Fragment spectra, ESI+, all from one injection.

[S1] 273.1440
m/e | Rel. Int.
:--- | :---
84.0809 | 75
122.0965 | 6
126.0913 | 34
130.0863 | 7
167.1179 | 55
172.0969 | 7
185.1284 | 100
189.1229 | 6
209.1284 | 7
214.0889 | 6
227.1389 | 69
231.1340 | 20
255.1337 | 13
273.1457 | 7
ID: Likely formula C12H20N2O5 ([M+H]+, ion C12H21N2O5+). (p = 0.87). It comes off at 35 s.
Fragment ions: 84.0809 = C5H10N+ loss of C7H11NO5; 122.0965 = C8H12N+ loss of C4H9NO5; 126.0913 = C7H12NO+ loss of C5H9NO4; 130.0863 = C6H12NO2+ loss of C6H9NO3; 167.1179 = C9H15N2O+ loss of C3H6O4; 172.0969 = C8H14NO3+ loss of C4H7NO2; 185.1284 = C9H17N2O2+ loss of C3H4O3; 189.1229 = C8H17N2O3+ loss of C4H4O2; 209.1284 = C11H17N2O2+ loss of CH2O2 + H2O; 227.1389 = C11H19N2O3+ loss of CH2O2; 231.1340 = C10H19N2O4+ loss of C2H2O; 255.1337 = C12H19N2O4+ loss of H2O; 273.1457 = C12H21N2O5+ (precursor)
Possible structures for C12H20N2O5 [M+H]+ (probability): 2-acetamido-6-(4-hydroxy-2-oxopyrrolidin-1-yl)hexanoic acid, CC(=O)NC(CCCCN1CC(O)CC1=O)C(=O)O: 50%; other: 50%

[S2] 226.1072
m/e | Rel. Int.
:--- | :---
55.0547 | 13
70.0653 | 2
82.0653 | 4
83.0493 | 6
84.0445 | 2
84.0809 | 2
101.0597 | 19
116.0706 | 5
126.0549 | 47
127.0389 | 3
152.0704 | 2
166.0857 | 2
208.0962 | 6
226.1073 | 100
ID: Likely formula C11H15NO4 ([M+H]+, ion C11H16NO4+). (p = 0.94). It comes off at 37 s.
Fragment ions: 55.0547 = C4H7+ loss of C7H9NO4; 70.0653 = C4H8N+ loss of C7H8O4; 82.0653 = C5H8N+ loss of C6H8O4; 83.0493 = C5H7O+ loss of C6H9NO3; 84.0445 = C4H6NO+ loss of C7H10O3; 84.0809 = C5H10N+ loss of C6H6O4; 101.0597 = C5H9O2+ loss of C6H7NO2; 116.0706 = C5H10NO2+ loss of C6H6O2; 126.0549 = C6H8NO2+ loss of C5H8O2; 127.0389 = C6H7O3+ loss of C5H9NO; 152.0704 = C8H10NO2+ loss of C3H6O2; 166.0857 = C9H12NO2+ loss of C2H4O2; 208.0962 = C11H14NO3+ loss of H2O; 226.1073 = C11H16NO4+ (precursor)
Possible structures for C11H15NO4 [M+H]+ (probability): 5-(3-hydroxy-2-methyl-4-oxo-1-pyridinyl)pentanoic acid, Cc1c(O)c(=O)ccn1CCCCC(=O)O: 17%; Cc1cc(O)cc(=O)n1CCCCC(=O)O (in silico): 6%; other: 77%

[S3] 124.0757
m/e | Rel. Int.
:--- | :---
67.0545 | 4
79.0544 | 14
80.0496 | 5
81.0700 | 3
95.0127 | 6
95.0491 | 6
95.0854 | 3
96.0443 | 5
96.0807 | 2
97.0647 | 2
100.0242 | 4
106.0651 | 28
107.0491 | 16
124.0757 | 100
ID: The ion is C7H10NO+. (p = 1.00). It comes off at 36 s.
Fragment ions: 67.0545 = C5H7+ loss of C2H3NO; 79.0544 = C6H7+ loss of CH3NO; 80.0496 = C5H6N+ loss of C2H4O; 81.0700 = C6H9+ loss of HNCO; 95.0491 = C6H7O+ loss of CH3N; 96.0443 = C5H6NO+ loss of C2H4; 96.0807 = C6H10N+ loss of CO; 97.0647 = C6H9O+ loss of HCN; 106.0651 = C7H8N+ loss of H2O; 107.0491 = C7H7O+ loss of NH3; 124.0757 = C7H10NO+ (precursor)

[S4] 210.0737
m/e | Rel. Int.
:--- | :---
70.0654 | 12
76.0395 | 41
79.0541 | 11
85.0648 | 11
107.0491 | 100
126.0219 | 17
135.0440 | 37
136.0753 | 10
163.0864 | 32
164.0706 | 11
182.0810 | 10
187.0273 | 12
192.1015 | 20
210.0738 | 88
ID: The ion is C8H13NNaO4+. Another ion of the same compound would help confirm this. (p = 0.91). It comes off at 36 s.
Fragment ions: 70.0654 = C4H8N+ loss of C4H5NaO4; 76.0395 = C2H6NO2+ loss of C6H7NaO2; 79.0541 = C6H7+ loss of C2H6NNaO4; 85.0648 = C5H9O+ loss of C3H4NNaO3; 107.0491 = C7H7O+ loss of CH6NNaO3; 135.0440 = C8H7O2+ loss of H6NNaO2; 136.0753 = C8H10NO+ loss of H3NaO3; 210.0738 = C8H13NNaO4+ (precursor)

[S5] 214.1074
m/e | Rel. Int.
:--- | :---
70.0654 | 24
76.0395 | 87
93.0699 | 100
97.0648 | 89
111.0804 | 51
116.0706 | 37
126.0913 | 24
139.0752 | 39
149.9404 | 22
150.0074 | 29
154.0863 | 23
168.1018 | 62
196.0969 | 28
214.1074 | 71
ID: The ion is C10H16NO4+. (p = 1.00). It comes off at 35 s.
Fragment ions: 70.0654 = C4H8N+ loss of C6H8O4; 76.0395 = C2H6NO2+ loss of C8H10O2; 93.0699 = C7H9+ loss of C3H7NO4; 97.0648 = C6H9O+ loss of C4H7NO3; 111.0804 = C7H11O+ loss of C3H5NO3; 116.0706 = C5H10NO2+ loss of C5H6O2; 126.0913 = C7H12NO+ loss of C3H4O3; 139.0752 = C8H11O2+ loss of C2H5NO2; 154.0863 = C8H12NO2+ loss of C2H4O2; 168.1018 = C9H14NO2+ loss of CH2O2; 196.0969 = C10H14NO3+ loss of H2O; 214.1074 = C10H16NO4+ (precursor)

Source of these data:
Organism: Mus musculus
MS platform: Q Exactive
Strain: C57BL/6N
Health: healthy
Extract: methanol-water (4:1)
Treatment: control (no sleep deprivation)
Method: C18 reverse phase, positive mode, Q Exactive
Material: serum
Study: ONR Primary - plasma
